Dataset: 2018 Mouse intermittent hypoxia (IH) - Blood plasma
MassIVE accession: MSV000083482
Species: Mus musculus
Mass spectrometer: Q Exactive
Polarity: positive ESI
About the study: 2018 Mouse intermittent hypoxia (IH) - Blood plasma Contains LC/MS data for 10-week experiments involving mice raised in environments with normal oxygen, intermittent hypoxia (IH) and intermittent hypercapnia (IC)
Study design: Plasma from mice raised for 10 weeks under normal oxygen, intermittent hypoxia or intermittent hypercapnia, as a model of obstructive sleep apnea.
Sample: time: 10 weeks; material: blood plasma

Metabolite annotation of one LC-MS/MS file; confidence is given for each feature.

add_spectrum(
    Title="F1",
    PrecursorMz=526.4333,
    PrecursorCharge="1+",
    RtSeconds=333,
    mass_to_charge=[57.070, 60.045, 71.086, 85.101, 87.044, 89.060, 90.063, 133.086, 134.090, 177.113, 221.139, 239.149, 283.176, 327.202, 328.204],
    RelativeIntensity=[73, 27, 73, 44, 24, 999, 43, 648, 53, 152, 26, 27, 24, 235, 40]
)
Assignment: C27H60NO8+; most likely C27H56O8 as [M+NH4]+. No structure assigned. Likely class: Organooxygen compounds.
Ranked candidates for C27H56O8 [M+NH4]+: 0.19 CCCCCCCCCCCCCOCCOCCOCCOCCOCCOCCOCCO; 0.10 CCCCCCCCCCCC(C)OCCOCCOCCOCCOCCOCCOCCO (in silico); 0.71 not listed
Fragment ions: m/z 57.070 C4H9+; m/z 71.086 C5H11+; m/z 85.101 C6H13+; m/z 327.202 C14H31O8+

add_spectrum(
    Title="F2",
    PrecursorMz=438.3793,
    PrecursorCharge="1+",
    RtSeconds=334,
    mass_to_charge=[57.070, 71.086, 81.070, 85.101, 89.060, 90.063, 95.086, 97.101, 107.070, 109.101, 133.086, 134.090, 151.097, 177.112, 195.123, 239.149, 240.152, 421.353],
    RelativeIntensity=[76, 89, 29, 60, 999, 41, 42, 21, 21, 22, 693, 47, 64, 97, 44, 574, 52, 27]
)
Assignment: C23H52NO6+; most likely C23H48O6 as [M+NH4]+. No structure assigned. Likely class: Organooxygen compounds.
Ranked candidates for C23H48O6 [M+NH4]+: 0.22 2-[2-[2-[2-(2-tridecoxyethoxy)ethoxy]ethoxy]ethoxy]ethanol, CCCCCCCCCCCCCOCCOCCOCCOCCOCCO; 0.05 CCCCCCCCCCCC(C)OCCOCCOCCOCCOCCO (in silico); 0.73 not listed
Fragment ions: m/z 57.070 C4H9+; m/z 71.086 C5H11+; m/z 85.101 C6H13+; m/z 95.086 C7H11+; m/z 151.097 C6H15O4+; m/z 195.123 C8H19O5+; m/z 239.149 C10H23O6+

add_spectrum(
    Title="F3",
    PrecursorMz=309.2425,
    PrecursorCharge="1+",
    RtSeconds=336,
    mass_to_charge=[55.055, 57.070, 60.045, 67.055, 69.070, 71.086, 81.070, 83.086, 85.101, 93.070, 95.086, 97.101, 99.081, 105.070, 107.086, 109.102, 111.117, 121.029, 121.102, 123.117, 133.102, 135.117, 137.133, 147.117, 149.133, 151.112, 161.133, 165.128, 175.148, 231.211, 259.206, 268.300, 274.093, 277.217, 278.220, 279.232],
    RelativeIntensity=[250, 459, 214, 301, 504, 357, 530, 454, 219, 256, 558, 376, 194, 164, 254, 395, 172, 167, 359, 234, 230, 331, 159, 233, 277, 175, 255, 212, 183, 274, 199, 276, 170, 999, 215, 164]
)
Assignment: Composition C19H33O3+; not identified further. Likely class: Fatty Acyls.
Fragment ions: m/z 55.055 C4H7+; m/z 57.070 C4H9+; m/z 67.055 C5H7+; m/z 69.070 C5H9+; m/z 71.086 C5H11+; m/z 81.070 C6H9+; m/z 83.086 C6H11+; m/z 85.101 C6H13+; m/z 93.070 C7H9+; m/z 95.086 C7H11+; m/z 97.101 C7H13+; m/z 99.081 C6H11O+; m/z 105.070 C8H9+; m/z 107.086 C8H11+; m/z 109.102 C8H13+; m/z 111.117 C8H15+; m/z 121.029 C7H5O2+; m/z 121.102 C9H13+; m/z 123.117 C9H15+; m/z 133.102 C10H13+; m/z 135.117 C10H15+; m/z 137.133 C10H17+; m/z 147.117 C11H15+; m/z 149.133 C11H17+; m/z 151.112 C10H15O+; m/z 161.133 C12H17+; m/z 165.128 C11H17O+; m/z 175.148 C13H19+; m/z 231.211 C17H27+ loss of C2H6O3; m/z 259.206 C18H27O+ loss of CH6O2; m/z 277.217 C18H29O2+ loss of CH4O; m/z 279.232 C18H31O2+ loss of CH2O

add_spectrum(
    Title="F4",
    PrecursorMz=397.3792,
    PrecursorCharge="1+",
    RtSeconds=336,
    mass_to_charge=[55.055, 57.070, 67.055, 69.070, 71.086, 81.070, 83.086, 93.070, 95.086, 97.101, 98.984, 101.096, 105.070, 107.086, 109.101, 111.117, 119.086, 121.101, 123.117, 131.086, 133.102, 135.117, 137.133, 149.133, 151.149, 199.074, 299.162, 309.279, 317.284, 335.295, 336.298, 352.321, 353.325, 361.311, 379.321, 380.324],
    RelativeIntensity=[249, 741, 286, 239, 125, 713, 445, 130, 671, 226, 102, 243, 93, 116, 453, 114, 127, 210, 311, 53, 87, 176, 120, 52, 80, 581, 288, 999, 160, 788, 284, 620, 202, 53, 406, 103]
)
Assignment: Composition C24H49N2O2+; not identified further. This ion alone may not settle the call.
Fragment ions: m/z 55.055 C4H7+; m/z 57.070 C4H9+; m/z 67.055 C5H7+; m/z 69.070 C5H9+; m/z 71.086 C5H11+; m/z 81.070 C6H9+; m/z 83.086 C6H11+; m/z 93.070 C7H9+; m/z 95.086 C7H11+; m/z 97.101 C7H13+; m/z 101.096 C6H13O+; m/z 105.070 C8H9+; m/z 107.086 C8H11+; m/z 109.101 C8H13+; m/z 111.117 C8H15+; m/z 119.086 C9H11+; m/z 121.101 C9H13+; m/z 123.117 C9H15+; m/z 131.086 C10H11+; m/z 133.102 C10H13+; m/z 135.117 C10H15+; m/z 137.133 C10H17+; m/z 149.133 C11H17+; m/z 151.149 C11H19+; m/z 309.279 C20H37O2+ loss of C4H12N2; m/z 352.321 C22H42NO2+ loss of C2H7N

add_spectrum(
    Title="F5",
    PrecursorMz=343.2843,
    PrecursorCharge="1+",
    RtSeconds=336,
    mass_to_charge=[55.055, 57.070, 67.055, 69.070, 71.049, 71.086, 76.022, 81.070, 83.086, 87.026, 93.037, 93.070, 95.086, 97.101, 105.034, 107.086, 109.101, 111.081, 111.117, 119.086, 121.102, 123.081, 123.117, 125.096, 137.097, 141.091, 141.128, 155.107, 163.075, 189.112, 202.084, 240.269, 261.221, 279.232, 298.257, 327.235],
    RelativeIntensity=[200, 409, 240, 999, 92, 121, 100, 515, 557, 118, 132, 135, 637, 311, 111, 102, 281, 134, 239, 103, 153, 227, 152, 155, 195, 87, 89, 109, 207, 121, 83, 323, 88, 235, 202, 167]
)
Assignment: C20H39O4+; most likely C20H38O4 as [M+H]+. No structure assigned.
Fragment ions: m/z 55.055 C4H7+; m/z 57.070 C4H9+; m/z 67.055 C5H7+; m/z 69.070 C5H9+; m/z 71.049 C4H7O+; m/z 71.086 C5H11+; m/z 81.070 C6H9+; m/z 83.086 C6H11+; m/z 93.070 C7H9+; m/z 95.086 C7H11+; m/z 97.101 C7H13+; m/z 105.034 C7H5O+; m/z 107.086 C8H11+; m/z 109.101 C8H13+; m/z 111.081 C7H11O+; m/z 111.117 C8H15+; m/z 119.086 C9H11+; m/z 121.102 C9H13+; m/z 123.081 C8H11O+; m/z 123.117 C9H15+; m/z 125.096 C8H13O+; m/z 137.097 C9H13O+; m/z 141.091 C8H13O2+; m/z 141.128 C9H17O+; m/z 155.107 C9H15O2+; m/z 189.112 C9H17O4+; m/z 261.221 C18H29O+ loss of C2H10O3; m/z 279.232 C18H31O2+ loss of C2H8O2

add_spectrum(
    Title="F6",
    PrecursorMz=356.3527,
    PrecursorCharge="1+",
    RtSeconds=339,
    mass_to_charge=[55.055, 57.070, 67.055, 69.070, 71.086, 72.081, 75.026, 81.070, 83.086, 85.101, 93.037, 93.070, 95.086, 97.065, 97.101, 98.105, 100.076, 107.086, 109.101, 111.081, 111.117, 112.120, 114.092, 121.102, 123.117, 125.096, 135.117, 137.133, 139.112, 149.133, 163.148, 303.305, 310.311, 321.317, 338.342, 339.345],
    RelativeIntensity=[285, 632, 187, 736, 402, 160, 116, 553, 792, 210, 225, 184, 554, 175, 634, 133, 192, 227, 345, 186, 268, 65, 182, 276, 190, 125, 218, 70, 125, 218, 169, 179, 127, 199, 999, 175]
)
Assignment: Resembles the [M+H]+ spectrum of FA 22:1 (m/z 339.3258); the precursor differs by +H3N. That gives C22H46NO2+. Likely change: ammonia added, most simply the ammonium adduct of the same compound. The link is tentative.
Fragment ions: m/z 55.055 C4H7+; m/z 57.070 C4H9+; m/z 67.055 C5H7+; m/z 69.070 C5H9+; m/z 71.086 C5H11+; m/z 72.081 C4H10N+; m/z 81.070 C6H9+; m/z 83.086 C6H11+; m/z 85.101 C6H13+; m/z 93.070 C7H9+; m/z 95.086 C7H11+; m/z 97.065 C6H9O+; m/z 97.101 C7H13+; m/z 100.076 C5H10NO+; m/z 107.086 C8H11+; m/z 109.101 C8H13+; m/z 111.081 C7H11O+; m/z 111.117 C8H15+; m/z 114.092 C6H12NO+; m/z 121.102 C9H13+; m/z 123.117 C9H15+; m/z 125.096 C8H13O+; m/z 135.117 C10H15+; m/z 137.133 C10H17+; m/z 139.112 C9H15O+; m/z 149.133 C11H17+; m/z 163.148 C12H19+; m/z 303.305 C22H39+ loss of 2 H2O + NH3; m/z 321.317 C22H41O+ loss of H2O + NH3; m/z 338.342 C22H44NO+ loss of H2O

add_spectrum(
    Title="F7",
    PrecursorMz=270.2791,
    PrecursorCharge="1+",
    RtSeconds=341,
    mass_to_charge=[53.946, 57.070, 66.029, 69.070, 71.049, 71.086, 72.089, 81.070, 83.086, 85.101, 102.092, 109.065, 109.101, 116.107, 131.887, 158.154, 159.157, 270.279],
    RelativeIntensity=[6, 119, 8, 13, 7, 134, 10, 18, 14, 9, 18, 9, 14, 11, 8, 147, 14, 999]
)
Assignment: C17H36NO+; most likely C17H35NO as [M+H]+. No structure assigned.
Ranked candidates for C17H35NO [M+H]+: 0.28 N,N-bis(2-ethylhexyl)formamide, CCCCC(CC)CN(C=O)CC(CC)CCCC; 0.06 N,N-dioctylformamide, CCCCCCCCN(C=O)CCCCCCCC; 0.04 N-octylnonanamide, CCCCCCCCNC(=O)CCCCCCCC; 0.62 not listed
Fragment ions: m/z 57.070 C4H9+; m/z 69.070 C5H9+; m/z 71.049 C4H7O+; m/z 71.086 C5H11+; m/z 81.070 C6H9+; m/z 83.086 C6H11+; m/z 85.101 C6H13+; m/z 102.092 C5H12NO+; m/z 109.101 C8H13+; m/z 116.107 C6H14NO+; m/z 158.154 C9H20NO+; m/z 270.279 C17H36NO+ precursor

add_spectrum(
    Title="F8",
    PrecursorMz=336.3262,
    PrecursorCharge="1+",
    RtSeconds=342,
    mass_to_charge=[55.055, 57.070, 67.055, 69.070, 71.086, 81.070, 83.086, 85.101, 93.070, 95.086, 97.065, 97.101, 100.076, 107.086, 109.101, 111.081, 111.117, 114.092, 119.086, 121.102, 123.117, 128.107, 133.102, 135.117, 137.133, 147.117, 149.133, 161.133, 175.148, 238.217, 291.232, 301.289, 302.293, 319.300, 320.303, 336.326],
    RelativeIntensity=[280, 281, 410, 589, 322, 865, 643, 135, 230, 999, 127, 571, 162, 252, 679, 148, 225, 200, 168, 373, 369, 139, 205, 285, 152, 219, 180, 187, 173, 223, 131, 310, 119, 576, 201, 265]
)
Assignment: Composition C22H42NO+; not identified further.
Fragment ions: m/z 55.055 C4H7+; m/z 57.070 C4H9+; m/z 67.055 C5H7+; m/z 69.070 C5H9+; m/z 71.086 C5H11+; m/z 81.070 C6H9+; m/z 83.086 C6H11+; m/z 85.101 C6H13+; m/z 93.070 C7H9+; m/z 95.086 C7H11+; m/z 97.065 C6H9O+; m/z 97.101 C7H13+; m/z 100.076 C5H10NO+; m/z 107.086 C8H11+; m/z 109.101 C8H13+; m/z 111.081 C7H11O+; m/z 111.117 C8H15+; m/z 114.092 C6H12NO+; m/z 119.086 C9H11+; m/z 121.102 C9H13+; m/z 123.117 C9H15+; m/z 128.107 C7H14NO+; m/z 133.102 C10H13+; m/z 135.117 C10H15+; m/z 137.133 C10H17+; m/z 147.117 C11H15+; m/z 149.133 C11H17+; m/z 161.133 C12H17+; m/z 175.148 C13H19+; m/z 238.217 C15H28NO+ loss of C7H14; m/z 301.289 C22H37+ loss of H2O + NH3; m/z 319.300 C22H39O+ loss of NH3; m/z 336.326 C22H42NO+ precursor

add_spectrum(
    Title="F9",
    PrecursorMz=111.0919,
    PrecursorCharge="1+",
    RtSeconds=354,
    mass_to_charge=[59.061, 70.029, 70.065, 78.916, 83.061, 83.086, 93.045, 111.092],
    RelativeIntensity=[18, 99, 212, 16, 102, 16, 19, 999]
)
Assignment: Composition C6H11N2+; not identified further.
Fragment ions: m/z 59.061 C2H7N2+ loss of C4H4; m/z 70.065 C4H8N+ loss of C2H3N; m/z 83.061 C4H7N2+ loss of C2H4; m/z 111.092 C6H11N2+ precursor

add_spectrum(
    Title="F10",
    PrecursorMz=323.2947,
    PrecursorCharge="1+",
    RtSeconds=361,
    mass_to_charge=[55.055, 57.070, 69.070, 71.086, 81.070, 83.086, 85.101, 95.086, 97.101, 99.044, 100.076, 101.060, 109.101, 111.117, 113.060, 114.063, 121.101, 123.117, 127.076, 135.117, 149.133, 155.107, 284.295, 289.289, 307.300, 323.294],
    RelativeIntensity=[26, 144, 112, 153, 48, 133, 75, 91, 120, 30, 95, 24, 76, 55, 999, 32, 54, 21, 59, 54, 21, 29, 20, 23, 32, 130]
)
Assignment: Composition C21H39O2+; not identified further.
Fragment ions: m/z 57.070 C4H9+; m/z 69.070 C5H9+; m/z 71.086 C5H11+; m/z 81.070 C6H9+; m/z 83.086 C6H11+; m/z 85.101 C6H13+; m/z 95.086 C7H11+; m/z 97.101 C7H13+; m/z 109.101 C8H13+; m/z 111.117 C8H15+; m/z 113.060 C6H9O2+; m/z 121.101 C9H13+; m/z 127.076 C7H11O2+; m/z 135.117 C10H15+; m/z 323.294 C21H39O2+ precursor

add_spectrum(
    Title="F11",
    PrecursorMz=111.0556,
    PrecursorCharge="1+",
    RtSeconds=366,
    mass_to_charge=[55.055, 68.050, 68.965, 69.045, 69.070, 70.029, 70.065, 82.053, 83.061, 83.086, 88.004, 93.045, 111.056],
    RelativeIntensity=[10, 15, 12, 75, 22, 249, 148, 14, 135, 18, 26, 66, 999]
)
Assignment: Composition C5H7N2O+; not identified further.
Fragment ions: m/z 55.055 C4H7+ loss of CN2O; m/z 68.050 C4H6N+ loss of HNCO; m/z 69.045 C3H5N2+ loss of C2H2O; m/z 70.029 C3H4NO+ loss of C2H3N; m/z 83.061 C4H7N2+ loss of CO; m/z 93.045 C5H5N2+ loss of H2O; m/z 111.056 C5H7N2O+ precursor

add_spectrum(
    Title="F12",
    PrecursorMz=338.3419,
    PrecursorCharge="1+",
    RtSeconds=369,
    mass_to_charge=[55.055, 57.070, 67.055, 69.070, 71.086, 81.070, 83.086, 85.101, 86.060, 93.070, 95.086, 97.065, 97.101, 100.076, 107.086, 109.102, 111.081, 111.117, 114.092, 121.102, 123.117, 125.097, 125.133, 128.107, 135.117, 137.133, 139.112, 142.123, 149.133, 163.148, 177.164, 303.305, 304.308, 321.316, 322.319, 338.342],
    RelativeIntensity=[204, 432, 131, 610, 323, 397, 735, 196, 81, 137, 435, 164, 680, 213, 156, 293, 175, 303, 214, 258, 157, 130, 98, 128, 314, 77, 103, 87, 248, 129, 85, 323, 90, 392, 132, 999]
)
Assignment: Composition C22H44NO+; not identified further. Likely class: Fatty Acyls. Possibly formed in the source.
Fragment ions: m/z 55.055 C4H7+; m/z 57.070 C4H9+; m/z 67.055 C5H7+; m/z 69.070 C5H9+; m/z 71.086 C5H11+; m/z 81.070 C6H9+; m/z 83.086 C6H11+; m/z 85.101 C6H13+; m/z 86.060 C4H8NO+; m/z 93.070 C7H9+; m/z 95.086 C7H11+; m/z 97.065 C6H9O+; m/z 97.101 C7H13+; m/z 100.076 C5H10NO+; m/z 107.086 C8H11+; m/z 109.102 C8H13+; m/z 111.081 C7H11O+; m/z 111.117 C8H15+; m/z 114.092 C6H12NO+; m/z 121.102 C9H13+; m/z 123.117 C9H15+; m/z 125.097 C8H13O+; m/z 125.133 C9H17+; m/z 128.107 C7H14NO+; m/z 135.117 C10H15+; m/z 137.133 C10H17+; m/z 139.112 C9H15O+; m/z 142.123 C8H16NO+; m/z 149.133 C11H17+; m/z 163.148 C12H19+; m/z 177.164 C13H21+; m/z 303.305 C22H39+ loss of H2O + NH3; m/z 321.316 C22H41O+ loss of NH3; m/z 338.342 C22H44NO+ precursor
